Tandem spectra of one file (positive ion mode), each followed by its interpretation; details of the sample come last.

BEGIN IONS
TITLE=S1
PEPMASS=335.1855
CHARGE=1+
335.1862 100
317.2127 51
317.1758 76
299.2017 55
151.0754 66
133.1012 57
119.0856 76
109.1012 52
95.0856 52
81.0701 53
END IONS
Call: The ion is C19H27O5+. Confidence 1.00. tR 7.7 min.
Assigned peaks: 335.1862: C19H27O5+ precursor | 317.1758: C19H25O4+ loss of H2O | 151.0754: C9H11O2+ loss of C10H16O3 | 133.1012: C10H13+ | 119.0856: C9H11+ | 109.1012: C8H13+ | 95.0856: C7H11+ | 81.0701: C6H9+

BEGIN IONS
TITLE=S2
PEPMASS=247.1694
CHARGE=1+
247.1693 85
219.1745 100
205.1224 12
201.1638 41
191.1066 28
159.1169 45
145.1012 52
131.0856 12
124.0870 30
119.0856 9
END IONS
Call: The ion is C16H23O2+. Confidence 1.00. tR 7.8 min.
Assigned peaks: 247.1693: C16H23O2+ precursor | 219.1745: C15H23O+ loss of CO | 205.1224: C13H17O2+ loss of C3H6 | 201.1638: C15H21+ loss of CH2O2 | 191.1066: C12H15O2+ loss of C4H8 | 159.1169: C12H15+ loss of C4H8O2 | 145.1012: C11H13+ loss of C5H10O2 | 131.0856: C10H11+ loss of C6H12O2 | 119.0856: C9H11+ loss of C7H12O2

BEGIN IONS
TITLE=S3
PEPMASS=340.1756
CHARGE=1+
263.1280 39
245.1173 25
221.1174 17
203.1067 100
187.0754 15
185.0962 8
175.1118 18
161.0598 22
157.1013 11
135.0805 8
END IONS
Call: Likely formula C17H22O6 ([M+NH4]+, ion C17H26NO6+). Confidence 1.00. tR 7.8 min.
Assigned peaks: 263.1280: C15H19O4+ loss of C2H7NO2 | 245.1173: C15H17O3+ loss of C2H9NO3 | 221.1174: C13H17O3+ loss of C4H9NO3 | 203.1067: C13H15O2+ loss of C4H11NO4 | 187.0754: C12H11O2+ loss of C5H15NO4 | 185.0962: C13H13O+ loss of C4H13NO5 | 175.1118: C12H15O+ loss of C5H11NO5 | 161.0598: C10H9O2+ loss of C7H17NO4 | 157.1013: C12H13+ loss of C5H13NO6 | 135.0805: C9H11O+

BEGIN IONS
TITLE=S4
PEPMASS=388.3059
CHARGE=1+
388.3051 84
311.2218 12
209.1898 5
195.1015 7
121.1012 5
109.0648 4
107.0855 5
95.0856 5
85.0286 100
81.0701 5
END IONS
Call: acylcarnitine; CAR 14:0;O; C21H41NO5; [M+H]+. tR 7.8 min.
Assigned peaks: 388.3051: C21H42NO5+ precursor | 311.2218: C18H31O4+ loss of C3H11NO | 209.1898: C14H25O+ loss of C7H17NO4 | 195.1015: C11H15O3+ loss of C10H27NO2 | 121.1012: C9H13+ | 109.0648: C7H9O+ | 107.0855: C8H11+ | 95.0856: C7H11+ | 85.0286: C4H5O2+ | 81.0701: C6H9+

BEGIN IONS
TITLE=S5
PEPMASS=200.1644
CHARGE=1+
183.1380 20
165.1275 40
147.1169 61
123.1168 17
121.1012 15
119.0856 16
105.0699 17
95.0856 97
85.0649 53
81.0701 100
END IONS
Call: The ion is C11H22NO2+. Confidence 0.96. tR 7.8 min.
Assigned peaks: 183.1380: C11H19O2+ loss of NH3 | 165.1275: C11H17O+ loss of H2O + NH3 | 147.1169: C11H15+ loss of 2 H2O + NH3 | 123.1168: C9H15+ loss of C2H7NO2 | 121.1012: C9H13+ loss of C2H9NO2 | 119.0856: C9H11+ loss of C2H11NO2 | 105.0699: C8H9+ loss of C3H13NO2 | 95.0856: C7H11+ loss of C4H11NO2 | 85.0649: C5H9O+ loss of C6H13NO | 81.0701: C6H9+ loss of C5H13NO2

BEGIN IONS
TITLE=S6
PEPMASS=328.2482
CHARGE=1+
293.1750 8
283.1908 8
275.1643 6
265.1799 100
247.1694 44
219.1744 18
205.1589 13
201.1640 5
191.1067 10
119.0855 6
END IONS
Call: Likely formula C18H30O4 ([M+NH4]+, ion C18H34NO4+). Confidence 0.99. tR 7.8 min.
Assigned peaks: 283.1908: C16H27O4+ loss of C2H7N | 265.1799: C16H25O3+ loss of C2H9NO | 247.1694: C16H23O2+ loss of C2H11NO2 | 219.1744: C15H23O+ loss of C3H11NO3 | 201.1640: C15H21+ loss of C3H13NO4 | 119.0855: C9H11+

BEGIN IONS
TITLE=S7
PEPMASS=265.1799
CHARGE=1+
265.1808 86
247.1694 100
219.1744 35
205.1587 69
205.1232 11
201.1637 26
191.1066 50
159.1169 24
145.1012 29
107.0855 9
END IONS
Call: The ion is C16H25O3+. Confidence 1.00. May be an in-source fragment of S6. tR 7.8 min.
Assigned peaks: 265.1808: C16H25O3+ precursor | 247.1694: C16H23O2+ loss of H2O | 219.1744: C15H23O+ loss of CH2O2 | 205.1587: C14H21O+ loss of C2H4O2 | 205.1232: C13H17O2+ loss of C3H8O | 201.1637: C15H21+ loss of CH2O2 + H2O | 191.1066: C12H15O2+ loss of C4H10O | 159.1169: C12H15+ loss of C4H10O3 | 145.1012: C11H13+ loss of C5H12O3 | 107.0855: C8H11+ loss of C8H14O3

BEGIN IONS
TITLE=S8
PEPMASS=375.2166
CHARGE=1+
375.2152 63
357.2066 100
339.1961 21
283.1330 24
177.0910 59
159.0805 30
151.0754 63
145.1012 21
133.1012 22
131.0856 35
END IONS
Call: The ion is C22H31O5+. Confidence 1.00. tR 7.8 min.
Assigned peaks: 375.2152: C22H31O5+ precursor | 357.2066: C22H29O4+ loss of H2O | 339.1961: C22H27O3+ loss of 2 H2O | 177.0910: C11H13O2+ loss of C11H18O3 | 159.0805: C11H11O+ | 151.0754: C9H11O2+ | 145.1012: C11H13+ | 133.1012: C10H13+ | 131.0856: C10H11+

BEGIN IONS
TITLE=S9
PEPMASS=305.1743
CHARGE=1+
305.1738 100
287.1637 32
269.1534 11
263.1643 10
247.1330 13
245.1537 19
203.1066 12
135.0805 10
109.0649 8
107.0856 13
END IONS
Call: The ion is C18H25O4+. Confidence 1.00. tR 7.8 min.
Assigned peaks: 305.1738: C18H25O4+ precursor | 287.1637: C18H23O3+ loss of H2O | 269.1534: C18H21O2+ loss of 2 H2O | 263.1643: C16H23O3+ loss of C2H2O | 247.1330: C15H19O3+ loss of C3H6O | 245.1537: C16H21O2+ loss of C2H4O2 | 203.1066: C13H15O2+ loss of C5H10O2 | 135.0805: C9H11O+ loss of C9H14O3 | 109.0649: C7H9O+ loss of C11H16O3 | 107.0856: C8H11+ loss of C10H14O4

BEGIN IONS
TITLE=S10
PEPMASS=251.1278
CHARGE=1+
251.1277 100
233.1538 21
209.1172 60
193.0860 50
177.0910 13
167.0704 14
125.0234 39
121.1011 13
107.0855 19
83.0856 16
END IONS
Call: The ion is C14H19O4+. Confidence 1.00. tR 7.8 min.
Assigned peaks: 251.1277: C14H19O4+ precursor | 209.1172: C12H17O3+ loss of C2H2O | 193.0860: C11H13O3+ loss of C3H6O | 177.0910: C11H13O2+ loss of C3H6O2 | 167.0704: C9H11O3+ loss of C5H8O | 125.0234: C6H5O3+ loss of C8H14O | 121.1011: C9H13+ loss of C5H6O4 | 107.0855: C8H11+ loss of C6H8O4 | 83.0856: C6H11+ loss of C8H8O4

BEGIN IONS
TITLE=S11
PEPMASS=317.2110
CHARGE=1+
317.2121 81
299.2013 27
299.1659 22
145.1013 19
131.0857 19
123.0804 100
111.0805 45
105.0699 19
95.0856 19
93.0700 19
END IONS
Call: The ion is C20H29O3+. Confidence 1.00. tR 7.8 min.
Assigned peaks: 317.2121: C20H29O3+ precursor | 299.2013: C20H27O2+ loss of H2O | 145.1013: C11H13+ loss of C9H16O3 | 131.0857: C10H11+ loss of C10H18O3 | 123.0804: C8H11O+ loss of C12H18O2 | 111.0805: C7H11O+ | 105.0699: C8H9+ | 95.0856: C7H11+ | 93.0700: C7H9+

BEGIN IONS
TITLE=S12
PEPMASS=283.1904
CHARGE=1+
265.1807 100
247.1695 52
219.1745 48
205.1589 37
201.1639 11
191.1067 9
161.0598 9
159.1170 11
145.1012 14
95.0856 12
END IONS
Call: Likely formula C16H26O4 ([M+H]+, ion C16H27O4+). Confidence 0.97. tR 7.8 min.
Assigned peaks: 265.1807: C16H25O3+ loss of H2O | 247.1695: C16H23O2+ loss of 2 H2O | 219.1745: C15H23O+ loss of CH2O2 + H2O | 205.1589: C14H21O+ loss of C2H6O3 | 201.1639: C15H21+ loss of CH6O4 | 145.1012: C11H13+ loss of C5H14O4 | 95.0856: C7H11+ loss of C9H16O4

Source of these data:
Source given for the study: environmental samples
Mass spectrometer: Q Exactive
Study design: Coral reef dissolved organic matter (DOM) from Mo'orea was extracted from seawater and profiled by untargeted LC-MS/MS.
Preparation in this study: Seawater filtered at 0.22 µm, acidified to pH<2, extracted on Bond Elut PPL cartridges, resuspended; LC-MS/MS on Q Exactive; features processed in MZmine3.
Setting: coral reef, Mo'orea
Material: seawater DOM (PPL extract)
Method: Q Exactive LC-MS/MS, PPL extract
Data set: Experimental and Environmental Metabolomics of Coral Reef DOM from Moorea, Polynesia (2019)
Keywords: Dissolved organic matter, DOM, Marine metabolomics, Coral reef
